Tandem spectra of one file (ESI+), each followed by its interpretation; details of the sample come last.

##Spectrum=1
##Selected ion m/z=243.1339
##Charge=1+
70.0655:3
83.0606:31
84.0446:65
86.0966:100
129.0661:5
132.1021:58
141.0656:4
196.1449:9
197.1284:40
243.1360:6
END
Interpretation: The ion is C11H19N2O4+. It comes off at 36 s.
Peak assignments: 83.0606 C4H7N2+ | 84.0446 C4H6NO+ | 86.0966 C5H12N+ | 129.0661 C5H9N2O2+ | 132.1021 C6H14NO2+ | 141.0656 C6H9N2O2+ | 197.1284 C10H17N2O2+ (CH2O2 lost) | 243.1360 C11H19N2O4+ (precursor)

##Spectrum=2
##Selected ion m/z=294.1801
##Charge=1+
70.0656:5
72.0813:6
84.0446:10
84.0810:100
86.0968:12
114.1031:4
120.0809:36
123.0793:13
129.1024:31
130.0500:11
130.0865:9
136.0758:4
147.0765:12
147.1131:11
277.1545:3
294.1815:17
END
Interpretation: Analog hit: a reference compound | NCCCCC(NC(=O)Cc1ccccc1)C(=O)O | [M+H]+ | delta +29.0265 | +CH3N. Likely C15H23N3O3, observed as [M+H]+. The formula is firmer than the structure. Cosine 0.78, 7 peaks. It comes off at 27 s.
Peak assignments: 84.0810 C5H10N+ | 120.0809 C8H10N+ | 129.1024 C6H13N2O+ | 130.0865 C6H12NO2+ | 136.0758 C8H10NO+ | 147.1131 C6H15N2O2+ | 277.1545 C15H21N2O3+ (NH3 lost) | 294.1815 C15H24N3O3+ (precursor)

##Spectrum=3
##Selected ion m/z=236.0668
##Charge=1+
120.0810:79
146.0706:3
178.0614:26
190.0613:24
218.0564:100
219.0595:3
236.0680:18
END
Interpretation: Best ion formula, uncertain: C10H10N3O4+. It comes off at 33 s.
Peak assignments: 120.0810 C8H10N+ | 178.0614 C8H8N3O2+ (C2H2O2 lost) | 190.0613 C9H8N3O2+ (CH2O2 lost) | 218.0564 C10H8N3O3+ (H2O lost) | 236.0680 C10H10N3O4+ (precursor)

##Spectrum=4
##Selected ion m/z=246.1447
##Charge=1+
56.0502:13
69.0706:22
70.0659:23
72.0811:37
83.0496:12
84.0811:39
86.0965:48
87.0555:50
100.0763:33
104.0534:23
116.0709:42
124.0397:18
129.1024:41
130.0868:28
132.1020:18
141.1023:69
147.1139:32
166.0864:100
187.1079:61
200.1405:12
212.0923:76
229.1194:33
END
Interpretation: C10H20N3O4+; most likely C10H19N3O4 as [M+H]+. No structure assigned. Likely class: Carboxylic acids and derivatives. It comes off at 30 s.
Candidates for C10H19N3O4 [M+H]+, with the chance of each: 11% Asparaginyl-Isoleucine, CCC(C)C(NC(=O)C(N)CC(N)=O)C(=O)O | 5% Asn-Leu, CC(C)CC(NC(=O)C(N)CC(N)=O)C(=O)O | 84% not listed
Peak assignments: 56.0502 C3H6N+ | 69.0706 C5H9+ | 70.0659 C4H8N+ | 72.0811 C4H10N+ | 83.0496 C5H7O+ | 84.0811 C5H10N+ | 86.0965 C5H12N+ | 87.0555 C3H7N2O+ | 100.0763 C5H10NO+ | 116.0709 C5H10NO2+ | 124.0397 C6H6NO2+ | 129.1024 C6H13N2O+ | 130.0868 C6H12NO2+ | 132.1020 C6H14NO2+ | 141.1023 C7H13N2O+ | 147.1139 C6H15N2O2+ (C4H5NO2 lost) | 166.0864 C9H12NO2+ (CH8N2O2 lost) | 187.1079 C8H15N2O3+ (C2H5NO lost) | 200.1405 C9H18N3O2+ (CH2O2 lost) | 229.1194 C10H17N2O4+ (NH3 lost)

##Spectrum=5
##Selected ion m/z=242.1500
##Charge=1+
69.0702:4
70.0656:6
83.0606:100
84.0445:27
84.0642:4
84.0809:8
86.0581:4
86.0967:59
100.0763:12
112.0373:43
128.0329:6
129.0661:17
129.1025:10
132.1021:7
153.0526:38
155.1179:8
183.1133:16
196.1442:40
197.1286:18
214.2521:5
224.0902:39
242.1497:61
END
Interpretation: The ion is C11H20N3O3+. Likely class: Carboxylic acids and derivatives. It comes off at 31 s.
Candidates, with the chance of each: 8% Gln-Leu, CC(C)CC(NC(=O)C(N)CCC(N)=O)C(=O)O as [M+H-H2O]+ | 6% CC(C)CC1NC(=O)C(CCC(N)=O)NC1=O as [M+H]+ | 3% Gln-Ile, CCC(C)C(NC(=O)C(N)CCC(N)=O)C(=O)O as [M+H-H2O]+ | 83% not listed
Peak assignments: 69.0702 C5H9+ | 70.0656 C4H8N+ | 83.0606 C4H7N2+ | 84.0445 C4H6NO+ | 84.0809 C5H10N+ | 86.0967 C5H12N+ | 100.0763 C5H10NO+ | 129.0661 C5H9N2O2+ | 129.1025 C6H13N2O+ | 132.1021 C6H14NO2+ | 153.0526 C6H7N3O2+• | 155.1179 C8H15N2O+ (C3H5NO2 lost) | 183.1133 C9H15N2O2+ (C2H5NO lost) | 196.1442 C10H18N3O+ (CH2O2 lost) | 197.1286 C10H17N2O2+ (CH3NO lost) | 242.1497 C11H20N3O3+ (precursor)

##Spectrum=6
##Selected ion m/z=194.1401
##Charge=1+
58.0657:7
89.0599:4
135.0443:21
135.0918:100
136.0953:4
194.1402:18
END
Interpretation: C9H16N5+; most likely C9H15N5 as [M+H]+. No structure assigned. It comes off at 35 s.
Peak assignments: 58.0657 C3H8N+ | 135.0918 C8H11N2+ (CH5N3 lost) | 194.1402 C9H16N5+ (precursor)

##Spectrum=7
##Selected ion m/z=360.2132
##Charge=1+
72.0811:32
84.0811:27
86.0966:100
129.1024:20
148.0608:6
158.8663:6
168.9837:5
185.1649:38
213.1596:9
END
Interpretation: C16H30N3O6+; most likely C16H29N3O6 as [M+H]+. No structure assigned. It comes off at 35 s.
Candidates for C16H29N3O6 [M+H]+, with the chance of each: 48% Ile-Val-Glu, CCC(C)C(N)C(=O)NC(C(=O)NC(CCC(=O)O)C(=O)O)C(C)C | 6% Leu-Val-Glu, CC(C)CC(N)C(=O)NC(C(=O)NC(CCC(=O)O)C(=O)O)C(C)C | 4% Val-Ile-Glu, CCC(C)C(NC(=O)C(N)C(C)C)C(=O)NC(CCC(=O)O)C(=O)O | 42% not listed
Peak assignments: 72.0811 C4H10N+ | 84.0811 C5H10N+ | 86.0966 C5H12N+ | 129.1024 C6H13N2O+ | 148.0608 C5H10NO4+ | 185.1649 C10H21N2O+ | 213.1596 C11H21N2O2+

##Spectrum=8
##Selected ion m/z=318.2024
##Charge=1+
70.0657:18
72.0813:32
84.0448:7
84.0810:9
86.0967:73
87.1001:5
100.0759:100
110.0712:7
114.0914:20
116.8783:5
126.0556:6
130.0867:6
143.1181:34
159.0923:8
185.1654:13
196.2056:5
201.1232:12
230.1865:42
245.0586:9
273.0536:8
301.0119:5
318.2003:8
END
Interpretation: The ion is C14H28N3O5+. It comes off at 32 s.
Peak assignments: 70.0657 C4H8N+ | 72.0813 C4H10N+ | 84.0448 C4H6NO+ | 84.0810 C5H10N+ | 86.0967 C5H12N+ | 100.0759 C5H10NO+ | 110.0712 C5H8N3+ | 114.0914 C6H12NO+ | 126.0556 C6H8NO2+ | 130.0867 C6H12NO2+ | 143.1181 C7H15N2O+ | 159.0923 C10H11N2+ | 185.1654 C10H21N2O+ | 196.2056 C13H26N+ | 201.1232 C9H17N2O3+ | 230.1865 C11H24N3O2+ (C3H4O3 lost) | 318.2003 C14H28N3O5+ (precursor)

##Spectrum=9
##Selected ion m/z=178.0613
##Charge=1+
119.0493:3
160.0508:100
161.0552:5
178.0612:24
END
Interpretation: C8H8N3O2+; most likely C8H7N3O2 as [M+H]+. No structure assigned. It comes off at 29 s.
Peak assignments: 160.0508 C8H6N3O+ (H2O lost) | 178.0612 C8H8N3O2+ (precursor)

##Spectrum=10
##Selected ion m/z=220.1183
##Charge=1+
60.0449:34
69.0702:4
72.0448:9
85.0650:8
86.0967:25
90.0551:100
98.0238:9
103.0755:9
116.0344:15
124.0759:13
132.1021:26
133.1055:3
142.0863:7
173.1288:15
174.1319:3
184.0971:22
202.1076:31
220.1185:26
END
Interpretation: [M+H]+ of C9H17NO5. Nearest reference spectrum pantothenic acid, CC(C)(CO)C(O)C(=O)NCCC(=O)O; the fit is partial, so an isomer is as likely. It comes off at 31 s.
Peak assignments: 69.0702 C5H9+ | 72.0448 C3H6NO+ | 85.0650 C5H9O+ | 86.0967 C5H12N+ | 90.0551 C3H8NO2+ | 98.0238 C4H4NO2+ | 103.0755 C5H11O2+ | 116.0344 C4H6NO3+ | 124.0759 C7H10NO+ (C2H8O4 lost) | 142.0863 C7H12NO2+ (C2H6O3 lost) | 184.0971 C9H14NO3+ (2 H2O lost) | 202.1076 C9H16NO4+ (H2O lost) | 220.1185 C9H18NO5+ (precursor)

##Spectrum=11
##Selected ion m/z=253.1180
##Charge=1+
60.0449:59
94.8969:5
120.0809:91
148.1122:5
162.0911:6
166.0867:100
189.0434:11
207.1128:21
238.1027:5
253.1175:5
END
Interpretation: [M+H]+ of C12H16N2O4: Ser-phe, NC(CO)C(=O)NC(Cc1ccccc1)C(=O)O, or an isomer much like it. It comes off at 44 s.
Candidates for C12H16N2O4 [M+H]+, with the chance of each: 93% Ser-phe, NC(CO)C(=O)NC(Cc1ccccc1)C(=O)O | 7% not listed
Peak assignments: 60.0449 C2H6NO+ | 120.0809 C8H10N+ | 148.1122 C10H14N+ | 162.0911 C10H12NO+ (C2H5NO3 lost) | 166.0867 C9H12NO2+ (C3H5NO2 lost) | 207.1128 C11H15N2O2+ (CH2O2 lost) | 253.1175 C12H17N2O4+ (precursor)

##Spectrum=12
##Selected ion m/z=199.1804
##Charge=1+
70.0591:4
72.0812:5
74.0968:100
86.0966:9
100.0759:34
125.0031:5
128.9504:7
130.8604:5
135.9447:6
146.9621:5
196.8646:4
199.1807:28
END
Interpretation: C11H23N2O+; most likely C11H22N2O as [M+H]+. No structure assigned. Likely class: Organic carbonic acids and derivatives. It comes off at 42 s.
Candidates for C11H22N2O [M+H]+, with the chance of each: 18% 3-cyclohexyl-1,1-diethylurea, CCN(CC)C(=O)NC1CCCCC1 | 82% not listed
Peak assignments: 72.0812 C4H10N+ | 74.0968 C4H12N+ | 86.0966 C5H12N+ | 100.0759 C5H10NO+ (C6H13N lost) | 199.1807 C11H23N2O+ (precursor)

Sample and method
Sample origin: Rattus norvegicus
MS platform: Q Exactive
Preparation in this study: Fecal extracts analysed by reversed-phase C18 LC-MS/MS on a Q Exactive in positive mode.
Treatment: control diet
Material: feces
Setting: chronic disruption of rhythms
Dataset: ONR Primary - Rat - fecal
MassIVE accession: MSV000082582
